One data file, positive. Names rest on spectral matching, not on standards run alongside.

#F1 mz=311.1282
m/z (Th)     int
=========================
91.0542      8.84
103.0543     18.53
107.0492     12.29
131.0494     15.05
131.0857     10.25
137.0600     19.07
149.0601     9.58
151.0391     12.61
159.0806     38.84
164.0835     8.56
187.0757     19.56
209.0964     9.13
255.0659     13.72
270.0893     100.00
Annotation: The ion is C19H19O4+. Retention time: 9.2 min.
Assigned peaks: 91.0542: C7H7+ | 103.0543: C8H7+ | 107.0492: C7H7O+ | 131.0494: C9H7O+ (C10H12O3 lost) | 131.0857: C10H11+ (C9H8O4 lost) | 137.0600: C8H9O2+ (C11H10O2 lost) | 149.0601: C9H9O2+ (C10H10O2 lost) | 151.0391: C8H7O3+ (C11H12O lost) | 159.0806: C11H11O+ (C8H8O3 lost) | 187.0757: C12H11O2+ (C7H8O2 lost) | 209.0964: C15H13O+ (C4H6O3 lost) | 255.0659: C15H11O4+ (C4H8 lost) | 270.0893: C16H14O4+•

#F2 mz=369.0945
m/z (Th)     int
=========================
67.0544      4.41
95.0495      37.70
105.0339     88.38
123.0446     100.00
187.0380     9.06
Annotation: Ion C18H18NaO7+, likely [M+Na]+ of C18H18O7; structure open. Likely class: Benzene and substituted derivatives. Retention time: 8.9 min.
Assigned peaks: 67.0544: C5H7+ | 95.0495: C6H7O+ | 105.0339: C7H5O+ | 123.0446: C7H7O2+ | 187.0380: C11H7O3+ (C7H11NaO4 lost)
Possible structures for C18H18O7 [M+Na]+ (probability): CC(=O)OC1C=CC2OC2(COC(=O)c2ccccc2)C1OC(C)=O: 13% | CC(=O)OC(OC(=O)c1ccccc1)C1=CC=CC(O)C1OC(C)=O: 7% | CC(=O)OCC1C=CC(=O)C(OC(=O)c2ccccc2)C1OC(C)=O: 4% | none of these: 76%

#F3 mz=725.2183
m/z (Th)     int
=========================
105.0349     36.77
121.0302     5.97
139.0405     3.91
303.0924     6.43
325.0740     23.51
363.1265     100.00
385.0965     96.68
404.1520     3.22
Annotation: Unknown. Retention time: 8.7 min.

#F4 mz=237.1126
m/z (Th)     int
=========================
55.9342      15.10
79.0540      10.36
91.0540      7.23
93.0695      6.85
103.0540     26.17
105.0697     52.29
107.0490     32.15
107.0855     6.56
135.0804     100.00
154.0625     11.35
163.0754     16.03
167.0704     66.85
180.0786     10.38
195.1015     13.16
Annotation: Ion C13H17O4+, likely [M+H]+ of C13H16O4; structure open. Retention time: 8.9 min.
Assigned peaks: 79.0540: C6H7+ (C7H10O4 lost) | 91.0540: C7H7+ (C6H10O4 lost) | 93.0695: C7H9+ (C6H8O4 lost) | 103.0540: C8H7+ (C5H10O4 lost) | 105.0697: C8H9+ (C5H8O4 lost) | 107.0490: C7H7O+ (C6H10O3 lost) | 107.0855: C8H11+ (C5H6O4 lost) | 135.0804: C9H11O+ (C4H6O3 lost) | 154.0625: C8H10O3+• | 163.0754: C10H11O2+ (C3H6O2 lost) | 167.0704: C9H11O3+ (C4H6O lost) | 180.0786: C10H12O3+• | 195.1015: C11H15O3+ (C2H2O lost)

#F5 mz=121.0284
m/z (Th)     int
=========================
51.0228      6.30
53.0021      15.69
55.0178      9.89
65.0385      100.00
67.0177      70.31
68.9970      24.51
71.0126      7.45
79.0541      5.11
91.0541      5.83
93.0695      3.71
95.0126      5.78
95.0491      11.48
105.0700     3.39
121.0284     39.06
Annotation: The ion is C7H5O2+. Retention time: 8.7 min.
Assigned peaks: 51.0228: C4H3+ (C3H2O2 lost) | 53.0021: C3HO+ (C4H4O lost) | 55.0178: C3H3O+ (C4H2O lost) | 65.0385: C5H5+ (C2O2 lost) | 67.0177: C4H3O+ (C3H2O lost) | 68.9970: C3HO2+ (C4H4 lost) | 71.0126: C3H3O2+ (C4H2 lost) | 95.0126: C5H3O2+ (C2H2 lost) | 121.0284: C7H5O2+ (precursor)

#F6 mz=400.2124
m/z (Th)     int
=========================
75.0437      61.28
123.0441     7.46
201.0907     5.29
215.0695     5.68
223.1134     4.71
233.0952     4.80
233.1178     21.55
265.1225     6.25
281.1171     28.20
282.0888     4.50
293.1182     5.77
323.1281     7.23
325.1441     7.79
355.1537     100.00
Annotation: Best ion formula, uncertain: C23H30NO5+. This ion alone may not settle the call. Retention time: 9.2 min.
Assigned peaks: 75.0437: C3H7O2+ | 123.0441: C7H7O2+ | 201.0907: C13H13O2+ (C10H17NO3 lost) | 215.0695: C13H11O3+ (C10H19NO2 lost) | 233.1178: C14H17O3+ (C9H13NO2 lost) | 265.1225: C18H17O2+ (C5H13NO3 lost) | 281.1171: C18H17O3+ (C5H13NO2 lost) | 323.1281: C20H19O4+ (C3H11NO lost) | 325.1441: C20H21O4+ (C3H9NO lost) | 355.1537: C21H23O5+ (C2H7N lost)

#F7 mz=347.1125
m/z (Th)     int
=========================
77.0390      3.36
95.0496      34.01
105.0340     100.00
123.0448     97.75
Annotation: The ion is C18H19O7+. Likely class: Benzene and substituted derivatives. Retention time: 8.9 min.
Assigned peaks: 95.0496: C6H7O+ | 105.0340: C7H5O+ | 123.0448: C7H7O2+
Possible structures (probability): CC(=O)OC1C=CC2OC2(COC(=O)c2ccccc2)C1OC(C)=O as [M+H]+: 13% | CC(=O)OC1C=CC(O)C(O)(COC(=O)c2ccccc2)C1OC(C)=O as [M+H-H2O]+: 3% | none of these: 84%

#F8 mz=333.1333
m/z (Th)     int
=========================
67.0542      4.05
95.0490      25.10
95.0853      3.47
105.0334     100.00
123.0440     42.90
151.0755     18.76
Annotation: The ion is C18H21O6+. Likely class: Benzene and substituted derivatives. Retention time: 9.4 min.
Assigned peaks: 67.0542: C5H7+ | 95.0490: C6H7O+ | 105.0334: C7H5O+ | 123.0440: C7H7O2+ | 151.0755: C9H11O2+ (C9H10O4 lost)

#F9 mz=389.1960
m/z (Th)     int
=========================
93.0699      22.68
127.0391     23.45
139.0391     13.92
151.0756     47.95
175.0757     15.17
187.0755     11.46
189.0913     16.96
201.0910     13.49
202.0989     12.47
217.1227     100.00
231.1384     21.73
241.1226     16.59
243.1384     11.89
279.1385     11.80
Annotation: The ion is C22H29O6+. Retention time: 9.0 min.
Assigned peaks: 93.0699: C7H9+ | 127.0391: C6H7O3+ | 139.0391: C7H7O3+ | 151.0756: C9H11O2+ | 175.0757: C11H11O2+ | 187.0755: C12H11O2+ | 189.0913: C12H13O2+ | 201.0910: C13H13O2+ (C9H16O4 lost) | 202.0989: C13H14O2+• | 217.1227: C14H17O2+ (C8H12O4 lost) | 231.1384: C15H19O2+ (C7H10O4 lost) | 241.1226: C16H17O2+ (C6H12O4 lost) | 243.1384: C16H19O2+ (C6H10O4 lost) | 279.1385: C19H19O2+ (C3H10O4 lost)

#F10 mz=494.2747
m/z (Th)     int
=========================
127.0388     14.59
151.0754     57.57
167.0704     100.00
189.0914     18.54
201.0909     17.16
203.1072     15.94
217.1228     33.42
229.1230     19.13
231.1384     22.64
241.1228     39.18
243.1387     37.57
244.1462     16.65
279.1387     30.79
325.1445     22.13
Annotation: Ion C26H40NO8+, likely [M+NH4]+ of C26H36O8; structure open. Retention time: 9.0 min.
Assigned peaks: 127.0388: C6H7O3+ | 151.0754: C9H11O2+ | 167.0704: C9H11O3+ | 189.0914: C12H13O2+ | 201.0909: C13H13O2+ | 203.1072: C13H15O2+ | 217.1228: C14H17O2+ | 229.1230: C15H17O2+ | 231.1384: C15H19O2+ | 241.1228: C16H17O2+ | 243.1387: C16H19O2+ | 244.1462: C16H20O2+•

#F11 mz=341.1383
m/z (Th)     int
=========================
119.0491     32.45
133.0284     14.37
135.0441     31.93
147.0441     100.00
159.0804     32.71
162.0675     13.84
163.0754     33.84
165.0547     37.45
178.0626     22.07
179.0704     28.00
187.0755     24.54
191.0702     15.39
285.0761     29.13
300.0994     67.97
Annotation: Tentative: Burchellin (C20H20O5, [M+H]+), C=CCC12C=C(OC)C(=O)C=C1OC(c1ccc3c(c1)OCO3)C2C, or a close isomer. Belongs to 2-arylbenzofuran flavonoids. Retention time: 9.2 min.
Assigned peaks: 119.0491: C8H7O+ | 133.0284: C8H5O2+ | 135.0441: C8H7O2+ | 147.0441: C9H7O2+ (C11H14O3 lost) | 159.0804: C11H11O+ (C9H10O4 lost) | 162.0675: C10H10O2+• | 163.0754: C10H11O2+ (C10H10O3 lost) | 165.0547: C9H9O3+ (C11H12O2 lost) | 179.0704: C10H11O3+ (C10H10O2 lost) | 187.0755: C12H11O2+ (C8H10O3 lost) | 285.0761: C16H13O5+ (C4H8 lost) | 300.0994: C17H16O5+•

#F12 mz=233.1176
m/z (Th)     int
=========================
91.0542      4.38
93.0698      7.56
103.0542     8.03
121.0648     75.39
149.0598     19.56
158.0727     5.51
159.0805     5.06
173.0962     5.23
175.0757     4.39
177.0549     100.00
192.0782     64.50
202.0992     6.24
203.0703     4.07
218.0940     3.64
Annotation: The ion is C14H17O3+. Retention time: 9.1 min.
Assigned peaks: 91.0542: C7H7+ (C7H10O3 lost) | 93.0698: C7H9+ (C7H8O3 lost) | 103.0542: C8H7+ (C6H10O3 lost) | 121.0648: C8H9O+ (C6H8O2 lost) | 149.0598: C9H9O2+ (C5H8O lost) | 159.0805: C11H11O+ (C3H6O2 lost) | 173.0962: C12H13O+ (C2H4O2 lost) | 175.0757: C11H11O2+ (C3H6O lost) | 177.0549: C10H9O3+ (C4H8 lost) | 192.0782: C11H12O3+• | 203.0703: C12H11O3+ (C2H6 lost)

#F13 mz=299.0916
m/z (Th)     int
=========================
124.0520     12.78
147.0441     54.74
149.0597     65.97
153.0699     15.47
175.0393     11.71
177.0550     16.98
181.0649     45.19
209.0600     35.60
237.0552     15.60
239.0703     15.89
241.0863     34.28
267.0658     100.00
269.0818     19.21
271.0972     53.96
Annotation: The ion is C17H15O5+. Possibly formed in the source. Retention time: 9.2 min.
Assigned peaks: 124.0520: C7H8O2+• | 147.0441: C9H7O2+ (C8H8O3 lost) | 149.0597: C9H9O2+ (C8H6O3 lost) | 153.0699: C12H9+ (C5H6O5 lost) | 175.0393: C10H7O3+ (C7H8O2 lost) | 177.0550: C10H9O3+ (C7H6O2 lost) | 181.0649: C13H9O+ (C4H6O4 lost) | 209.0600: C14H9O2+ (C3H6O3 lost) | 237.0552: C15H9O3+ (C2H6O2 lost) | 239.0703: C15H11O3+ (C2H4O2 lost) | 241.0863: C15H13O3+ (C2H2O2 lost) | 267.0658: C16H11O4+ (CH4O lost) | 271.0972: C16H15O4+ (CO lost)

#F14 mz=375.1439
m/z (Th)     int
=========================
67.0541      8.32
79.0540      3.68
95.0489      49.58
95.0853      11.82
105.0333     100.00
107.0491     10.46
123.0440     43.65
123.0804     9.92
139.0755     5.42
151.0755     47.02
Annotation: The ion is C20H23O7+. Likely class: Benzene and substituted derivatives. Retention time: 9.3 min.
Assigned peaks: 67.0541: C5H7+ | 95.0489: C6H7O+ | 95.0853: C7H11+ | 105.0333: C7H5O+ | 107.0491: C7H7O+ | 123.0440: C7H7O2+ | 123.0804: C8H11O+ | 139.0755: C8H11O2+ | 151.0755: C9H11O2+
Possible structures for C20H24O8 [M+H-H2O]+ (probability): CCOC1C=CC(OC(C)=O)C(OC(C)=O)C1(O)COC(=O)c1ccccc1: 28% | none of these: 72%

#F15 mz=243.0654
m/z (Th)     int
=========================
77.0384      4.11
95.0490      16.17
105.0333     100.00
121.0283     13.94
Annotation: Ion C14H11O4+, likely [M+H]+ of C14H10O4; structure open. Retention time: 8.7 min.
Assigned peaks: 77.0384: C6H5+ (C8H6O4 lost) | 95.0490: C6H7O+ (C8H4O3 lost) | 105.0333: C7H5O+ (C7H6O3 lost) | 121.0283: C7H5O2+ (C7H6O2 lost)
Possible structures for C14H10O4 [M+H]+ (probability): Benzoyl peroxide, O=C(OOC(=O)c1ccccc1)c1ccccc1: 26% | 2-benzoyloxybenzoic acid, O=C(Oc1ccccc1C(=O)O)c1ccccc1: 9% | (3-phenyldioxiran-3-yl) benzoate, O=C(OC1(c2ccccc2)OO1)c1ccccc1: 4% | none of these: 61%

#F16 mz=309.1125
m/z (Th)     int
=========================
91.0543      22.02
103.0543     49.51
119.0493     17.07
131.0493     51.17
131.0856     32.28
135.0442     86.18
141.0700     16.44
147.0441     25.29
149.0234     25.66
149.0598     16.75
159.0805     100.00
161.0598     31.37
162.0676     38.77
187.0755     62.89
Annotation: Ion C19H17O4+, likely [M+H]+ of C19H16O4; structure open. Retention time: 9.2 min.
Assigned peaks: 91.0543: C7H7+ | 103.0543: C8H7+ | 119.0493: C8H7O+ (C11H10O3 lost) | 131.0493: C9H7O+ (C10H10O3 lost) | 131.0856: C10H11+ (C9H6O4 lost) | 135.0442: C8H7O2+ (C11H10O2 lost) | 141.0700: C11H9+ (C8H8O4 lost) | 147.0441: C9H7O2+ (C10H10O2 lost) | 149.0234: C8H5O3+ (C11H12O lost) | 149.0598: C9H9O2+ (C10H8O2 lost) | 159.0805: C11H11O+ (C8H6O3 lost) | 161.0598: C10H9O2+ (C9H8O2 lost) | 162.0676: C10H10O2+• | 187.0755: C12H11O2+ (C7H6O2 lost)

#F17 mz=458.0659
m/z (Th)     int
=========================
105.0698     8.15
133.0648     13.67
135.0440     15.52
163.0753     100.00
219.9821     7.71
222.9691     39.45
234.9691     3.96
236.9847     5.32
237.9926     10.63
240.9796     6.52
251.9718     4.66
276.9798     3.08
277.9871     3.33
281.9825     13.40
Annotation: Unassigned. Retention time: 8.6 min.

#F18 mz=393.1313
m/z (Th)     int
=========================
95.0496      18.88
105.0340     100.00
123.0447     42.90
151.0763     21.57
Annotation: The ion is C21H22NaO6+. This ion alone may not settle the call. Retention time: 9.3 min.
Assigned peaks: 95.0496: C6H7O+ | 105.0340: C7H5O+ | 123.0447: C7H7O2+

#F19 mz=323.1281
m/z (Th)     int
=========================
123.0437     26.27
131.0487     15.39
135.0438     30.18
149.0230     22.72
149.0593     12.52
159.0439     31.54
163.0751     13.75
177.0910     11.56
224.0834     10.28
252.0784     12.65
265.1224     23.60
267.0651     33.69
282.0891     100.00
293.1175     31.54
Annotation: The ion is C20H19O4+. Retention time: 8.9 min.
Assigned peaks: 123.0437: C7H7O2+ | 131.0487: C9H7O+ (C11H12O3 lost) | 135.0438: C8H7O2+ (C12H12O2 lost) | 149.0230: C8H5O3+ (C12H14O lost) | 149.0593: C9H9O2+ (C11H10O2 lost) | 159.0439: C10H7O2+ (C10H12O2 lost) | 163.0751: C10H11O2+ (C10H8O2 lost) | 177.0910: C11H13O2+ (C9H6O2 lost) | 224.0834: C15H12O2+• | 252.0784: C16H12O3+• | 265.1224: C18H17O2+ (C2H2O2 lost) | 267.0651: C16H11O4+ (C4H8 lost) | 282.0891: C17H14O4+• | 293.1175: C19H17O3+ (CH2O lost)
Possible structures for C20H20O5 [M+H-H2O]+ (probability): Burchellin, C=CCC12C=C(OC)C(=O)C=C1OC(c1ccc3c(c1)OCO3)C2C: 7% | C=CCc1cc2c(cc1OC)OC(c1ccc3c(c1)OCO3)C2(C)O (in silico): 5% | none of these: 88%

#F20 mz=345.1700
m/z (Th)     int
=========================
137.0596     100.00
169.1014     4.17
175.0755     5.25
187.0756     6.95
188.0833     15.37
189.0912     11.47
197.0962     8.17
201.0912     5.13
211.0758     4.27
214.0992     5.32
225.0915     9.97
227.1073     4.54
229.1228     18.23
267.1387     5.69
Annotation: The ion is C20H25O5+. Retention time: 8.8 min.
Assigned peaks: 137.0596: C8H9O2+ | 169.1014: C13H13+ (C7H12O5 lost) | 175.0755: C11H11O2+ (C9H14O3 lost) | 187.0756: C12H11O2+ (C8H14O3 lost) | 188.0833: C12H12O2+• | 189.0912: C12H13O2+ (C8H12O3 lost) | 197.0962: C14H13O+ (C6H12O4 lost) | 201.0912: C13H13O2+ (C7H12O3 lost) | 211.0758: C14H11O2+ (C6H14O3 lost) | 225.0915: C15H13O2+ (C5H12O3 lost) | 227.1073: C15H15O2+ (C5H10O3 lost) | 229.1228: C15H17O2+ (C5H8O3 lost) | 267.1387: C18H19O2+ (C2H6O3 lost)

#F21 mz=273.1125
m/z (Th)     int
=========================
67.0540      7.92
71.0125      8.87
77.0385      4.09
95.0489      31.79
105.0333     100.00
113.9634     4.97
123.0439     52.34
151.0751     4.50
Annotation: Ion C16H17O4+, likely [M+H]+ of C16H16O4; structure open. Likely class: Benzene and substituted derivatives. Retention time: 9.3 min.
Assigned peaks: 67.0540: C5H7+ | 71.0125: C3H3O2+ | 77.0385: C6H5+ (C10H12O4 lost) | 95.0489: C6H7O+ (C10H10O3 lost) | 105.0333: C7H5O+ (C9H12O3 lost) | 123.0439: C7H7O2+ (C9H10O2 lost) | 151.0751: C9H11O2+ (C7H6O2 lost)

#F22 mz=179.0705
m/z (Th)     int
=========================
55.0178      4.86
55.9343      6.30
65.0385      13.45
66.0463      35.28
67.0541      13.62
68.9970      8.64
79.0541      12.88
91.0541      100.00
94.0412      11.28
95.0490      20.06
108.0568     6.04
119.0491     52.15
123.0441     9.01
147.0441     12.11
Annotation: The ion is C10H11O3+. Possibly formed in the source. Retention time: 9.2 min.
Assigned peaks: 55.0178: C3H3O+ (C7H8O2 lost) | 65.0385: C5H5+ (C5H6O3 lost) | 67.0541: C5H7+ (C5H4O3 lost) | 68.9970: C3HO2+ (C7H10O lost) | 79.0541: C6H7+ (C4H4O3 lost) | 91.0541: C7H7+ (C3H4O3 lost) | 94.0412: C6H6O+• | 95.0490: C6H7O+ (C4H4O2 lost) | 119.0491: C8H7O+ (C2H4O2 lost) | 123.0441: C7H7O2+ (C3H4O lost) | 147.0441: C9H7O2+ (CH4O lost)

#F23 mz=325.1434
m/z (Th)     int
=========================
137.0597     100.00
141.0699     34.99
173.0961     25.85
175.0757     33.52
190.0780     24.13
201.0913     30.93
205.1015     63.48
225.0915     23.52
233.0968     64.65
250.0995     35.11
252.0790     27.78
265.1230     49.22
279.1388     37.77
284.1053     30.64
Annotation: The ion is C20H21O4+. Retention time: 9.0 min.
Assigned peaks: 137.0597: C8H9O2+ (C12H12O2 lost) | 141.0699: C11H9+ (C9H12O4 lost) | 173.0961: C12H13O+ (C8H8O3 lost) | 175.0757: C11H11O2+ (C9H10O2 lost) | 190.0780: C15H10+• | 201.0913: C13H13O2+ (C7H8O2 lost) | 205.1015: C16H13+ (C4H8O4 lost) | 225.0915: C15H13O2+ (C5H8O2 lost) | 233.0968: C17H13O+ (C3H8O3 lost) | 250.0995: C17H14O2+• | 265.1230: C18H17O2+ (C2H4O2 lost)

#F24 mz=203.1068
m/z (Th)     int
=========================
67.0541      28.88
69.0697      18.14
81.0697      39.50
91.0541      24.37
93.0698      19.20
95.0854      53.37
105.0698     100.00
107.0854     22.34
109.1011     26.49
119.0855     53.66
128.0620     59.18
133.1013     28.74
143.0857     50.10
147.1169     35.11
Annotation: The ion is C13H15O2+. Possibly formed in the source. Retention time: 9.1 min.
Assigned peaks: 67.0541: C5H7+ (C8H8O2 lost) | 69.0697: C5H9+ (C8H6O2 lost) | 81.0697: C6H9+ (C7H6O2 lost) | 91.0541: C7H7+ (C6H8O2 lost) | 93.0698: C7H9+ (C6H6O2 lost) | 95.0854: C7H11+ (C6H4O2 lost) | 105.0698: C8H9+ (C5H6O2 lost) | 107.0854: C8H11+ (C5H4O2 lost) | 119.0855: C9H11+ (C4H4O2 lost) | 128.0620: C10H8+• | 133.1013: C10H13+ (C3H2O2 lost) | 143.0857: C11H11+ (C2H4O2 lost) | 147.1169: C11H15+ (C2O2 lost)

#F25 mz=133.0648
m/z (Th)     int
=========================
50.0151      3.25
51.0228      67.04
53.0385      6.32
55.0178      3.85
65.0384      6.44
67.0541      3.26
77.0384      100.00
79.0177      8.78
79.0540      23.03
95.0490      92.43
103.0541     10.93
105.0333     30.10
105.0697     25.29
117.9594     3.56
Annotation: The ion is C9H9O+. Retention time: 8.6 min.
Assigned peaks: 51.0228: C4H3+ (C5H6O lost) | 53.0385: C4H5+ (C5H4O lost) | 65.0384: C5H5+ (C4H4O lost) | 77.0384: C6H5+ (C3H4O lost) | 79.0177: C5H3O+ (C4H6 lost) | 79.0540: C6H7+ (C3H2O lost) | 95.0490: C6H7O+ (C3H2 lost) | 103.0541: C8H7+ (CH2O lost) | 105.0333: C7H5O+ (C2H4 lost) | 105.0697: C8H9+ (CO lost)

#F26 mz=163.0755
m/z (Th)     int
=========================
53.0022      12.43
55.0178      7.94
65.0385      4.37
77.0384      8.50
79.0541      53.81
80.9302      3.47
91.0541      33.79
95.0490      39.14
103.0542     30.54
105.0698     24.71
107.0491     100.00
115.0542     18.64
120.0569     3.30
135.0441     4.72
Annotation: The ion is C10H11O2+. Retention time: 9.2 min.
Assigned peaks: 53.0022: C3HO+ (C7H10O lost) | 55.0178: C3H3O+ (C7H8O lost) | 65.0385: C5H5+ (C5H6O2 lost) | 77.0384: C6H5+ (C4H6O2 lost) | 79.0541: C6H7+ (C4H4O2 lost) | 91.0541: C7H7+ (C3H4O2 lost) | 95.0490: C6H7O+ (C4H4O lost) | 103.0542: C8H7+ (C2H4O2 lost) | 105.0698: C8H9+ (C2H2O2 lost) | 107.0491: C7H7O+ (C3H4O lost) | 115.0542: C9H7+ (CH4O2 lost) | 135.0441: C8H7O2+ (C2H4 lost)

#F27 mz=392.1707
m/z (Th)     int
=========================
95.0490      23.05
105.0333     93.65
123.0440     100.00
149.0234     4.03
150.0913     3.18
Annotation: The ion is C20H26NO7+. Likely class: Benzene and substituted derivatives. Retention time: 8.9 min.
Assigned peaks: 95.0490: C6H7O+ | 105.0333: C7H5O+ | 123.0440: C7H7O2+ | 149.0234: C8H5O3+

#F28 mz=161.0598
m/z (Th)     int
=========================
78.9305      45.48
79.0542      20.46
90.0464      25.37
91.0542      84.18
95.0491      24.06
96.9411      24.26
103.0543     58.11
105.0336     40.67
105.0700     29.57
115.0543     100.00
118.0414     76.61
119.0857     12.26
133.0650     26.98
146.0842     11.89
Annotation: The ion is C10H9O2+. Retention time: 9.1 min.
Assigned peaks: 79.0542: C6H7+ (C4H2O2 lost) | 90.0464: C7H6+• | 91.0542: C7H7+ (C3H2O2 lost) | 95.0491: C6H7O+ (C4H2O lost) | 103.0543: C8H7+ (C2H2O2 lost) | 105.0336: C7H5O+ (C3H4O lost) | 105.0700: C8H9+ (C2O2 lost) | 115.0543: C9H7+ (CH2O2 lost) | 118.0414: C8H6O+• | 133.0650: C9H9O+ (CO lost)

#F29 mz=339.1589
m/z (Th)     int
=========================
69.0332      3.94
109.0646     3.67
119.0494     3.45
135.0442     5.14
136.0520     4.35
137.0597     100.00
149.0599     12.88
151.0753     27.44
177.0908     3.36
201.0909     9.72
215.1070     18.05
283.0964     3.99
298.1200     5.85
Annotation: The ion is C21H23O4+. Possibly formed in the source. Retention time: 9.1 min.
Assigned peaks: 135.0442: C8H7O2+ | 137.0597: C8H9O2+ | 149.0599: C9H9O2+ (C12H14O2 lost) | 151.0753: C9H11O2+ (C12H12O2 lost) | 201.0909: C13H13O2+ (C8H10O2 lost) | 215.1070: C14H15O2+ (C7H8O2 lost)

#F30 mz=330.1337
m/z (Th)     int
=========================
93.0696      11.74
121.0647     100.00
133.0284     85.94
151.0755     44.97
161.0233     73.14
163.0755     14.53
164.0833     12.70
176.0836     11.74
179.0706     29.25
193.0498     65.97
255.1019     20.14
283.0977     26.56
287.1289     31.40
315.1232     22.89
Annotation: The ion is C18H20NO5+. Retention time: 9.0 min.
Assigned peaks: 93.0696: C7H9+ | 121.0647: C8H9O+ | 133.0284: C8H5O2+ (C10H15NO3 lost) | 151.0755: C9H11O2+ (C9H9NO3 lost) | 161.0233: C9H5O3+ (C9H15NO2 lost) | 163.0755: C10H11O2+ (C8H9NO3 lost) | 164.0833: C10H12O2+• | 176.0836: C11H12O2+• | 179.0706: C10H11O3+ (C8H9NO2 lost) | 193.0498: C10H9O4+ (C8H11NO lost) | 255.1019: C16H15O3+ (C2H5NO2 lost)

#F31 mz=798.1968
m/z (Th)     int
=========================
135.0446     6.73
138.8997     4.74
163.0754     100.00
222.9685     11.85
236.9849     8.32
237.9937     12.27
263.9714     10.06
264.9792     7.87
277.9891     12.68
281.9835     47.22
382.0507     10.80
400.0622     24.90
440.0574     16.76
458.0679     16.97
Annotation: Unknown. Retention time: 8.7 min.

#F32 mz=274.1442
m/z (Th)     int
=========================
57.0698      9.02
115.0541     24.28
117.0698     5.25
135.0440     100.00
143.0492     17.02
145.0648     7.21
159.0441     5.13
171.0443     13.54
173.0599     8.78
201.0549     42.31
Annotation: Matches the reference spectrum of Piperlonguminine. Formula C16H19NO3, ion [M+H]+, structure CC(C)CNC(=O)C=CC=Cc1ccc2c(c1)OCO2. Class: Benzodioxoles. Retention time: 9.3 min.
Assigned peaks: 57.0698: C4H9+ | 115.0541: C9H7+ (C7H13NO3 lost) | 117.0698: C9H9+ (C7H11NO3 lost) | 135.0440: C8H7O2+ (C8H13NO lost) | 143.0492: C10H7O+ (C6H13NO2 lost) | 145.0648: C10H9O+ (C6H11NO2 lost) | 159.0441: C10H7O2+ (C6H13NO lost) | 171.0443: C11H7O2+ (C5H13NO lost) | 173.0599: C11H9O2+ (C5H11NO lost) | 201.0549: C12H9O3+ (C4H11N lost)

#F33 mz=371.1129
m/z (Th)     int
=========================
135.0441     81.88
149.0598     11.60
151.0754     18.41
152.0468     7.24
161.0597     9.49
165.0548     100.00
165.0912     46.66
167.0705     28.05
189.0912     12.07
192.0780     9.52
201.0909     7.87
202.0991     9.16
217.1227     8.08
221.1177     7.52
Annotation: Best ion formula, uncertain: C20H19O7+. Retention time: 9.4 min.
Assigned peaks: 135.0441: C8H7O2+ | 149.0598: C9H9O2+ | 151.0754: C9H11O2+ | 161.0597: C10H9O2+ | 165.0548: C9H9O3+ | 165.0912: C10H13O2+ | 167.0705: C9H11O3+ | 189.0912: C12H13O2+ (C8H6O5 lost) | 201.0909: C13H13O2+ (C7H6O5 lost)

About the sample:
Sample origin: Piper
Instrument: Orbitrap ID-X
Preparation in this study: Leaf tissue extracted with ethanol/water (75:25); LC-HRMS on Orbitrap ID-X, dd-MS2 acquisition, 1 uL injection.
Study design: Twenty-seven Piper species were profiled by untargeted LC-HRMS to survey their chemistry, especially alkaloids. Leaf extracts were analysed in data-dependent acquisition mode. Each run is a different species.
Extract: ethanol/water 75:25
Method: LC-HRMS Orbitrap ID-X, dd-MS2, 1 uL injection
Material: leaf
Project: Piper Plants LC-HRMS Screening
MassIVE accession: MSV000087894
